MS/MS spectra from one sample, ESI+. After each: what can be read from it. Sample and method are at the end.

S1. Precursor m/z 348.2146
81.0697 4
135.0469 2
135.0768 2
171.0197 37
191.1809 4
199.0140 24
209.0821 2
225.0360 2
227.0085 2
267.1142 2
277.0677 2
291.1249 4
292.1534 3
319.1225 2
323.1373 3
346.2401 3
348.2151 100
Unassigned. Elutes at 5.3 min.

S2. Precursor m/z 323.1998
143.0847 7 C11H11+
157.0640 9 C11H9O+
171.0780 7
172.0874 10 C12H12O+•
173.0950 18 C12H13O+
185.0588 10 C12H9O2+
185.0947 6 C13H13O+
187.0734 7 C12H11O2+
199.0740 8 C13H11O2+
200.0821 23 C13H12O2+•
201.0900 100 C13H13O2+
202.0926 9
209.0917 6
210.1028 5
211.1103 8 C15H15O+
213.0920 5
237.1267 5 C17H17O+ loss of C5H10O
238.0972 7
239.1035 15 C16H15O2+ loss of C6H12
239.1424 5 C17H19O+ loss of C5H8O
253.1210 6 C17H17O2+ loss of C5H10
265.1208 6 C18H17O2+ loss of C4H10
267.1341 6
293.1514 5 C20H21O2+ loss of C2H6
295.2048 21 C21H27O+ loss of CO
296.2079 5
308.1760 10 C21H24O2+•
323.2000 72 C22H27O2+ (precursor)
Tentative composition C22H27O2+. Confidence 0.86. Elutes at 5.6 min.

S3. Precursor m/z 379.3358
69.0694 47 C5H9+
83.0840 22 C6H11+
95.0843 28 C7H11+
105.0690 24 C8H9+
107.0845 34 C8H11+
109.1000 12 C8H13+
119.0837 23 C9H11+
121.0987 21
123.1153 17 C9H15+
131.0840 46 C10H11+
133.0998 26 C10H13+
143.0835 13 C11H11+
145.1000 79 C11H13+
147.1157 37 C11H15+
149.1315 22 C11H17+
157.0996 34 C12H13+
159.1165 100 C12H15+
160.1188 15
161.1307 26 C12H17+
171.1169 18
173.1303 16 C13H17+
199.1472 29 C15H19+
201.1607 12
213.1617 17 C16H21+
227.1774 16 C17H23+
239.1784 11 C18H23+
253.1953 28
379.3383 24
Composition C28H43+; not identified further. Confidence 1.00. Elutes at 5.6 min.
Structure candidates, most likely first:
  0.26 Ergosterol, CC(C)C(C)C=CC(C)C1CCC2C3=CC=C4CC(O)CCC4(C)C3CCC21C as [M+H-H2O]+
  0.08 CC(C)C(C)C=CC(C)C1CCC2C3C(O)C=C4CC(O)CCC4(C)C3CCC12C as [M+H-2H2O]+
  0.04 CC1=C(C=CC2=CCCC3(C)C2CCC3C(C)C=CC(C)C(C)C)CC(O)CC1 as [M+H-H2O]+
  0.03 ergosta-7,22-diene-3beta,6beta-diol, CC(C)C(C)C=CC(C)C1CCC2C3=CC(O)C4CC(O)CCC4(C)C3CCC21C as [M+H-2H2O]+
  0.59 something else

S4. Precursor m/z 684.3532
121.0998 1 C9H13+
123.0396 1
137.0559 1
181.0831 1
191.1776 3 C14H23+
209.0758 1
209.1147 4 C12H17O3+
282.1125 2
295.2042 2
308.1252 2
323.1446 1
355.2798 2
578.2870 1
622.3163 4 C37H41FN5O3+ loss of C2H6O2
623.3179 2 C37H43N4O5+ loss of C2H4FN
624.3213 1
630.3222 2 C39H41FN5O2+ loss of 3 H2O
641.3381 1
648.3323 7 C39H43FN5O3+ loss of 2 H2O
649.3399 3 C39H44FN5O3+•
658.4534 1
666.3408 18 C39H45FN5O4+ loss of H2O
667.3454 10 C39H46FN5O4+•
668.3494 2
669.3422 4
670.3452 1
682.3378 14
684.3529 100 C39H47FN5O5+ (precursor)
Formula C39H46FN5O5 ([M+H]+), rings plus double bonds: 19. No structure assigned. Elutes at 5.8 min.

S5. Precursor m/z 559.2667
355.0775 9
367.0783 72 C11H9F2N10O3+
368.0811 15
369.0885 4 C17H11F2N6O2+
515.2749 4 C24H33F2N10O+ loss of CO2
531.2719 5 C24H33F2N10O2+ loss of CO
541.2535 4 C25H31F2N10O2+ loss of H2O
559.2659 100 C25H33F2N10O3+ (precursor)
Level 4: C25H33F2N10O3+. Elutes at 5.9 min.

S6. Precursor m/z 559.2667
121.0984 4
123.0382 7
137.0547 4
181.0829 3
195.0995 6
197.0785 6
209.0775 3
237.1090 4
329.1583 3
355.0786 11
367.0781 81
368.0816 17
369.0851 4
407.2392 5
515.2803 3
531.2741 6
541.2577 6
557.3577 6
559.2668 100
No annotation. Elutes at 6.0 min.

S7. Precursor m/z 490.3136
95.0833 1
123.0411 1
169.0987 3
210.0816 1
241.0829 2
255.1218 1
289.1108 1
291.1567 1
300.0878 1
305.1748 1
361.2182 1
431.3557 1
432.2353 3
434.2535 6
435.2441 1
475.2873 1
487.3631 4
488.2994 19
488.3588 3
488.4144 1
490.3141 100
Unassigned. Elutes at 6.0 min.

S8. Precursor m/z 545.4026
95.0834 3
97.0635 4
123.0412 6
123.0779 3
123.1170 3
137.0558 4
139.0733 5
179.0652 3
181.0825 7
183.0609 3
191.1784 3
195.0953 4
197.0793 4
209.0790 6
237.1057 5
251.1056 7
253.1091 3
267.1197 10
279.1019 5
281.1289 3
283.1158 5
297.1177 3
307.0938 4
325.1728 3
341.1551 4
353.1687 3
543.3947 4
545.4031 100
Unassigned. Elutes at 6.0 min.

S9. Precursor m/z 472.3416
95.0840 6 C7H11+
97.0654 7
109.0612 9
109.0985 7
119.0474 7 C8H7O+
123.0414 31
123.0802 6 C8H11O+
135.1137 9
136.0740 74 C8H10NO+
137.0564 8
137.0769 6
147.0428 11 C9H7O2+
163.1483 7
165.0538 100 C9H9O3+
166.0581 10
181.0856 6
182.0797 38 C9H12NO3+
195.1010 5 C11H15O3+
197.0783 7 C10H13O4+
204.1367 14 C13H18NO+
209.0722 6
250.1435 20
267.1156 10
281.1336 6
315.2332 6
325.1656 6
329.2455 6 C22H33O2+
358.2777 11
Composition C29H46NO4+; not identified further. Confidence 0.99. Elutes at 6.1 min.

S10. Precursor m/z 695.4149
107.0849 29 C8H11+
109.0991 27
113.0581 38 C6H9O2+
121.0999 36 C9H13+
133.0998 37 C10H13+
135.1146 31
145.0849 55 C7H13O3+
151.1100 51 C10H15O+
153.1280 22
161.1314 27 C12H17+
177.1624 93 C13H21+
189.0532 24 C11H9O3+
195.1727 80 C13H23O+
205.1561 33 C14H21O+
223.1674 100 C14H23O2+
225.0891 35 C15H13O2+
237.0910 22
243.1009 63 C15H15O3+
263.1032 25 C18H15O2+
275.1058 20 C19H15O2+
277.1214 21 C19H17O2+
281.1161 20 C18H17O3+
293.1160 27 C19H17O3+
307.2257 47 C19H31O3+
319.1317 24 C21H19O3+
321.1453 25 C21H21O3+
337.1432 24
369.1719 20
Composition C41H59O9+; not identified further. Confidence 0.92. Elutes at 6.2 min.

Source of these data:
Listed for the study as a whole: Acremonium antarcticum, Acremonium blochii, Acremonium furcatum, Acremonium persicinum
MS platform: impact HD
Preparation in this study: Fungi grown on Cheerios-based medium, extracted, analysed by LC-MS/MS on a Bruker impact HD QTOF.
Method: LC-MS/MS, Bruker impact HD
Medium: Cheerios-based medium
Data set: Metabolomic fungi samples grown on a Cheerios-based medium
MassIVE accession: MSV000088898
